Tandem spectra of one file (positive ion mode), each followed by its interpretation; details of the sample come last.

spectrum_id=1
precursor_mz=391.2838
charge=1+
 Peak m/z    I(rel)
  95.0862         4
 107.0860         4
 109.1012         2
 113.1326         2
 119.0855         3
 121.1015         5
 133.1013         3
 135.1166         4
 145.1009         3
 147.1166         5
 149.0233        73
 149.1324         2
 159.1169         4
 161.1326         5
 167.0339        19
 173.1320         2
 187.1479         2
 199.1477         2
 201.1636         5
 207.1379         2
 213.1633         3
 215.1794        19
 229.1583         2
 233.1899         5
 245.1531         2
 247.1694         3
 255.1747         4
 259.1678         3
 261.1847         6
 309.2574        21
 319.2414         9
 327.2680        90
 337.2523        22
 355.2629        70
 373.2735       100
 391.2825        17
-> Assigned ions: 373.2735 C24H37O3+, 327.2680 C23H35O+, 149.0233 C8H5O3+. 12-Ketolithocholic acid, C24H38O4, [M+H]+, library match (level 2). SMILES CC(CCC(=O)O)C1CCC2C3CCC4CC(O)CCC4(C)C3CC(=O)C12C. Observed at 5.5 min.

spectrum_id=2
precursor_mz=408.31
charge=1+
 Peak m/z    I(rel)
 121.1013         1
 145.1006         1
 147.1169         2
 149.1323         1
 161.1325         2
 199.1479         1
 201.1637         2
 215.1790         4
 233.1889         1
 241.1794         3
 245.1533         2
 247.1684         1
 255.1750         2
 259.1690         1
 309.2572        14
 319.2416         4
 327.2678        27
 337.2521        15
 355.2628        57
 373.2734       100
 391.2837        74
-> Fragments: 391.2837 C24H39O4+, 373.2734 C24H37O3+, 355.2628 C24H35O2+. [M+NH4]+ of C24H38O4. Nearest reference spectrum 12-Ketolithocholic acid, CC(CCC(=O)O)C1CCC2C3CCC4CC(O)CCC4(C)C3CC(=O)C12C; the fit is partial, so an isomer is as likely. Belongs to Lipids and lipid-like molecules > Steroids and steroid derivatives. Observed at 5.6 min.

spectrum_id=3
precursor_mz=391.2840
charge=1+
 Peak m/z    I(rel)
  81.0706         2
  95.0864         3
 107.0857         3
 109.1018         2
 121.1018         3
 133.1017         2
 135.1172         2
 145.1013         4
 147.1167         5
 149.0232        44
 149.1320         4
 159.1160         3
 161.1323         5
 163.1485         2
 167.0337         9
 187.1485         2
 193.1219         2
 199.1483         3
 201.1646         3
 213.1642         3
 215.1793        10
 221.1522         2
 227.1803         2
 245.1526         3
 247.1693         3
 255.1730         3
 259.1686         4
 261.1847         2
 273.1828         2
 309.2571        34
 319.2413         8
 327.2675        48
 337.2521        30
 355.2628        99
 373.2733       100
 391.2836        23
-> Fragment formulas: 373.2733 C24H37O3+, 355.2628 C24H35O2+, 337.2521 C24H33O+, 327.2675 C23H35O+, 309.2571 C23H33+, 149.0232 C8H5O3+. C24H38O4, seen as [M+H]+. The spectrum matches 12-Ketolithocholic acid, CC(CCC(=O)O)C1CCC2C3CCC4CC(O)CCC4(C)C3CC(=O)C12C (MSI level 2). Observed at 5.7 min.

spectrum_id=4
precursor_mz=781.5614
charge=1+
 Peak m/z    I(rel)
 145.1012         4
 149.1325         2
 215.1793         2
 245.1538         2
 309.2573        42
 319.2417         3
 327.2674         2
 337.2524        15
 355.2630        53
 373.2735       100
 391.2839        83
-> Assigned ions: 391.2839 C24H39O4+, 373.2735 C24H37O3+, 355.2630 C24H35O2+. Formula C24H38O4, ion [2M+H]+. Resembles 12-Ketolithocholic acid (CC(CCC(=O)O)C1CCC2C3CCC4CC(O)CCC4(C)C3CC(=O)C12C) but not peak for peak; possibly an isomer. Belongs to Steroids and steroid derivatives. Observed at 5.8 min.

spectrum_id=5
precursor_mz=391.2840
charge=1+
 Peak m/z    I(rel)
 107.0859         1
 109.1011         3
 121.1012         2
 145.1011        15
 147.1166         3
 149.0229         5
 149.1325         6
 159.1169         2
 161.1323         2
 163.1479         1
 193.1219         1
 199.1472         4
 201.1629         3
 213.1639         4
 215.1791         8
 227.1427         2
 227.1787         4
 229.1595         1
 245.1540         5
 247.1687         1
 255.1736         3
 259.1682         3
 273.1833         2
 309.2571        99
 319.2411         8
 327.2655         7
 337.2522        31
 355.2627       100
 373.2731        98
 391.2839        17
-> Neutral losses: H2O (water) to 373.2731, H4O2 (two waters) to 355.2627. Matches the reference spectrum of 12-Ketolithocholic acid. Formula C24H38O4, ion [M+H]+, structure C1CC2C3CCC4CC(O)CCC4(C)C3CC(=O)C2(C)C1C(C)CCC(=O)O. Class: Lipids and lipid-like molecules / Steroids and steroid derivatives. Observed at 5.8 min.

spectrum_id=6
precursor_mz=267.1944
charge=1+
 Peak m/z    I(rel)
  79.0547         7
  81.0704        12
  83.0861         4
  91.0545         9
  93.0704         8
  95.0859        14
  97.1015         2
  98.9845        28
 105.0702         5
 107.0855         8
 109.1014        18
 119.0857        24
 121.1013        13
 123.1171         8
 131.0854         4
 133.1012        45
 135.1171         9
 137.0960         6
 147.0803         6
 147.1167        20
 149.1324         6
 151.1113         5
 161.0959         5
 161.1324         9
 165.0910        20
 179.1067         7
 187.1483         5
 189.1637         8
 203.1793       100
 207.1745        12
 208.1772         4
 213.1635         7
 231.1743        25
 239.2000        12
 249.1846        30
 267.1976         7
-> Not annotated. Observed at 6.4 min.

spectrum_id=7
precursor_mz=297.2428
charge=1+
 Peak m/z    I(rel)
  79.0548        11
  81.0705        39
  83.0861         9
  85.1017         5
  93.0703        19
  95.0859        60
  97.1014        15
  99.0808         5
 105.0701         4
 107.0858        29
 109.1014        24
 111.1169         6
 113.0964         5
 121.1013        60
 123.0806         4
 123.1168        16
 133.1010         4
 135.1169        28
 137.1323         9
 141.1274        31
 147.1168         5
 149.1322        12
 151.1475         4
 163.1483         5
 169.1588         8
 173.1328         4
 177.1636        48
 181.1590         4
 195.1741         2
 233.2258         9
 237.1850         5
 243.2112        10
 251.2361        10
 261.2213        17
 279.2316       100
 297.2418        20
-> The precursor loses H2O (water) to 279.2316. C18H32O3, [M+H]+: FA 18:2;O or an isomer (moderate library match). (fatty acid). Observed at 6.5 min.

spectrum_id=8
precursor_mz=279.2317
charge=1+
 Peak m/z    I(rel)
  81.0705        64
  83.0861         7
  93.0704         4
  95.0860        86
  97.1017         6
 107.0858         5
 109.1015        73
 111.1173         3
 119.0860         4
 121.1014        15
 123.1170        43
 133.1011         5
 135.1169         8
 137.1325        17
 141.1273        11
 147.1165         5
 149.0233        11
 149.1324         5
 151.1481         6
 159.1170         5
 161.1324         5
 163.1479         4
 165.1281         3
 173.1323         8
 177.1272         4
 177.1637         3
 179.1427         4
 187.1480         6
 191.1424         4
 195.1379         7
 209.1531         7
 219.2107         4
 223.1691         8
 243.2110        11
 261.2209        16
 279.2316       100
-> Main product ions: 261.2209 C18H29O+, 137.1325 C10H17+, 123.1170 C9H15+, 109.1015 C8H13+, 95.0860 C7H11+, 81.0705 C6H9+. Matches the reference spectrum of FA 18:3: C18H30O2, ion [M+H]+. (fatty acid) May be an in-source fragment of scan 7. Observed at 6.5 min.

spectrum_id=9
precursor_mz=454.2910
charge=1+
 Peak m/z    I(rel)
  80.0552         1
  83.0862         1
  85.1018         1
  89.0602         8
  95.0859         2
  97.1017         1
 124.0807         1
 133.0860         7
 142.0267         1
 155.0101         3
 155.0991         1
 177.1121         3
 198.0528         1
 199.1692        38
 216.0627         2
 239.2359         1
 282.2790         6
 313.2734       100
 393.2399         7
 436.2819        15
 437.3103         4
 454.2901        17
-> Peaks explained: 436.2819 C21H43NO6P+, 313.2734 C19H37O3+, 199.1692 C12H23O2+. LPE 16:0, C21H44NO7P, [M+H]+; lysophosphatidylethanolamine by its class-specific fragments. Observed at 6.5 min.

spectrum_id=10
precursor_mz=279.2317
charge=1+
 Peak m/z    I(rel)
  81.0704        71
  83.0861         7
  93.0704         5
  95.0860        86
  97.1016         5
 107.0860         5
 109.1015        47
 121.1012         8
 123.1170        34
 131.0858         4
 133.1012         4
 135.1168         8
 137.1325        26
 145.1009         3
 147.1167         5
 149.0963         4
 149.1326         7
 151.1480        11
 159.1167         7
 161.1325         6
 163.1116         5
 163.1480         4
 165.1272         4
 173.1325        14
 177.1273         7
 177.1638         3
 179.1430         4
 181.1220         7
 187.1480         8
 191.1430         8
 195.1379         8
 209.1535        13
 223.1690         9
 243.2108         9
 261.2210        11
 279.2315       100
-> Fragment formulas: 123.1170 C9H15+, 109.1015 C8H13+, 95.0860 C7H11+, 81.0704 C6H9+. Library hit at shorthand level: FA 18:3 | C18H30O2 | [M+H]+. Class: fatty acid. Observed at 6.6 min.

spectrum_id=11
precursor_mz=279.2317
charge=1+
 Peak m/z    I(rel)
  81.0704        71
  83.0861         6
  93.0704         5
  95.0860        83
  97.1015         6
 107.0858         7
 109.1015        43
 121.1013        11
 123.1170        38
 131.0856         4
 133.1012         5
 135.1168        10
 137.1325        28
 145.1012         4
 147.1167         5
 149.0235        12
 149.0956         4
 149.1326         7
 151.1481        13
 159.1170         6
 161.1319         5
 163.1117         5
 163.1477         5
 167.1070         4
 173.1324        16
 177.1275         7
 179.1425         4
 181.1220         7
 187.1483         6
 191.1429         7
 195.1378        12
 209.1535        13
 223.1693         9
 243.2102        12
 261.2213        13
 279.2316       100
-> Assigned ions: 123.1170 C9H15+, 109.1015 C8H13+, 95.0860 C7H11+, 81.0704 C6H9+. Lipid FA 18:3 (C18H30O2, [M+H]+), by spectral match. Observed at 6.7 min.

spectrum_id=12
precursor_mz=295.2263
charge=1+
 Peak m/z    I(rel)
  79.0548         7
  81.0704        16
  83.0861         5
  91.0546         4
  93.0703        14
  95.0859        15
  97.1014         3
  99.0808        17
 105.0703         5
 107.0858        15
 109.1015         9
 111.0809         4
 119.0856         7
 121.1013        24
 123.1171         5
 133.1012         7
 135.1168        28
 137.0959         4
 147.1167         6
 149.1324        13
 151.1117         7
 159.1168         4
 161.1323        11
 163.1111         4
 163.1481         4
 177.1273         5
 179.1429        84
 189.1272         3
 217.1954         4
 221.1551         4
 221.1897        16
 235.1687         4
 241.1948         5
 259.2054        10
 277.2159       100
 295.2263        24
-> Losses: H2O (water) to 277.2159. [M+H]+ of FA 18:3;O, C18H30O3; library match, given at the level the spectrum supports. Compound class: fatty acid. Observed at 6.7 min.

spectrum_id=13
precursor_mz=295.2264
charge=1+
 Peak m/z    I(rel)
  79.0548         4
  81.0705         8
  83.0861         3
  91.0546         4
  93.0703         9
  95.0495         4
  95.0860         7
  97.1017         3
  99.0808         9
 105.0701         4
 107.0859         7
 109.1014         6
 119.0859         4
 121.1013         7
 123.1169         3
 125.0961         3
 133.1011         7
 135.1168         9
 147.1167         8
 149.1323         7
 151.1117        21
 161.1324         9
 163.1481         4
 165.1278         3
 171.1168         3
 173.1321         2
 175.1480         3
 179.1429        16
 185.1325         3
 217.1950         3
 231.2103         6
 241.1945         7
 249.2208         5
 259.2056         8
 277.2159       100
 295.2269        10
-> Fragments: 277.2159 C18H29O2+, 179.1429 C12H19O+, 161.1324 C12H17+, 151.1117 C10H15O+. FA 18:3;O, C18H30O3, [M+H]+ (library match). Class: fatty acid. Observed at 6.8 min.

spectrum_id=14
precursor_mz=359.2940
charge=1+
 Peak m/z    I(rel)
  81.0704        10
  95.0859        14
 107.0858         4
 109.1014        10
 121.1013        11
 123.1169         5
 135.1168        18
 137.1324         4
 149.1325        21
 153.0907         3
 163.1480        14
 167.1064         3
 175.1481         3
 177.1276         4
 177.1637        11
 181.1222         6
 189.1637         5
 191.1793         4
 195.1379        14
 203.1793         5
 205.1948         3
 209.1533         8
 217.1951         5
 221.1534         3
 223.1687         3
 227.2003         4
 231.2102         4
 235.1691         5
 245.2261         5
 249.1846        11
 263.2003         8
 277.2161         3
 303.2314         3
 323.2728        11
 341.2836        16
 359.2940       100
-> Assigned ions: 149.1325 C11H17+, 135.1168 C10H15+. Neutral formula C24H40O3 ([M+H-H2O]+); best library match Lithocholic acid, SMILES CC(CCC(=O)O)C1CCC2C3CCC4CC(O)CCC4(C)C3CCC12C. Belongs to Lipids and lipid-like molecules / Steroids and steroid derivatives. Observed at 6.9 min.

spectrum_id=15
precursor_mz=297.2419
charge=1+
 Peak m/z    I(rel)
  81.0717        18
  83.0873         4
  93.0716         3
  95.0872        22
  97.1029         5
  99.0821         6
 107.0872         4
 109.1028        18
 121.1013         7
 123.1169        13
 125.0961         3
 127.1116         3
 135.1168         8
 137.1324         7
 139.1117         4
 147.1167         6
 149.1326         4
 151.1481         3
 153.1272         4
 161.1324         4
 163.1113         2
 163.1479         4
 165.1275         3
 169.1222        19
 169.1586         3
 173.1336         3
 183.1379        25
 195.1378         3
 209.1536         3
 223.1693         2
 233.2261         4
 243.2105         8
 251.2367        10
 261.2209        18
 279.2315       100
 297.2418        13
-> Neutral losses: H2O (water) to 279.2315, H4O2 (two waters) to 261.2209, CH2O2 (formic acid (or H2O + CO)) to 251.2367. Lipid FA 18:2;O (C18H32O3, [M+H]+), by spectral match. Only the carbons, unsaturation and extra oxygens of the chain are known. (fatty acid). Observed at 7.0 min.

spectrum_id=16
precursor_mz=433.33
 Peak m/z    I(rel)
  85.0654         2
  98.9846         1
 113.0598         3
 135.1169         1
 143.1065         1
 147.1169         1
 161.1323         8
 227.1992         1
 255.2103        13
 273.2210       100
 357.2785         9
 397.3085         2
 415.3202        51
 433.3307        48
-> No confident match or formula. Observed at 7.1 min.

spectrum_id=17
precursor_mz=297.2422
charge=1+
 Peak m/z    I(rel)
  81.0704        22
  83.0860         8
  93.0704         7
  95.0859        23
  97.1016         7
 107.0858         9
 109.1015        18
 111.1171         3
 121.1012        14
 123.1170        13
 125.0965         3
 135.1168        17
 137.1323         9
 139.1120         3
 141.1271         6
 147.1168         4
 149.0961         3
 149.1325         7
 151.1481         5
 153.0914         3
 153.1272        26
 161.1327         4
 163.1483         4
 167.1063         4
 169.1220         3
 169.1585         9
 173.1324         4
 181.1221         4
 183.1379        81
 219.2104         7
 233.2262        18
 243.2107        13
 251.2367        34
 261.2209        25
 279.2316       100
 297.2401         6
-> Peaks explained: 279.2316 C18H31O2+, 261.2209 C18H29O+, 153.1272 C10H17O+. C18H32O3, [M+H]+: FA 18:2;O or an isomer (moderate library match). Observed at 7.2 min.

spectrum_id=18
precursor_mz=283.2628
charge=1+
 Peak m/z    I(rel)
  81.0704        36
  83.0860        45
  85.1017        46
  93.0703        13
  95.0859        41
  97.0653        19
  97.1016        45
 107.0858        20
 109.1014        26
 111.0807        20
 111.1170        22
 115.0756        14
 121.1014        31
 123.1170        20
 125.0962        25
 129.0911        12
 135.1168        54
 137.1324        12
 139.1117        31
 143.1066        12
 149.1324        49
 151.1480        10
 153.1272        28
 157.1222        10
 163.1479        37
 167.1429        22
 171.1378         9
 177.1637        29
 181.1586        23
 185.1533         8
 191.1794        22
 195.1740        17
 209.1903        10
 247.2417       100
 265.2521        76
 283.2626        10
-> Lipid FA 18:1 (C18H34O2, [M+H]+), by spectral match. The chain is known only by its carbons and double bonds. Class: fatty acid. Observed at 7.2 min.

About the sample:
Organism: Homo sapiens
Mass spectrometer: Q Exactive
Method: Q Exactive
Material: feces
Dataset: AMG SeedGrant
Keywords: fecal, American gut, uk gut
MassIVE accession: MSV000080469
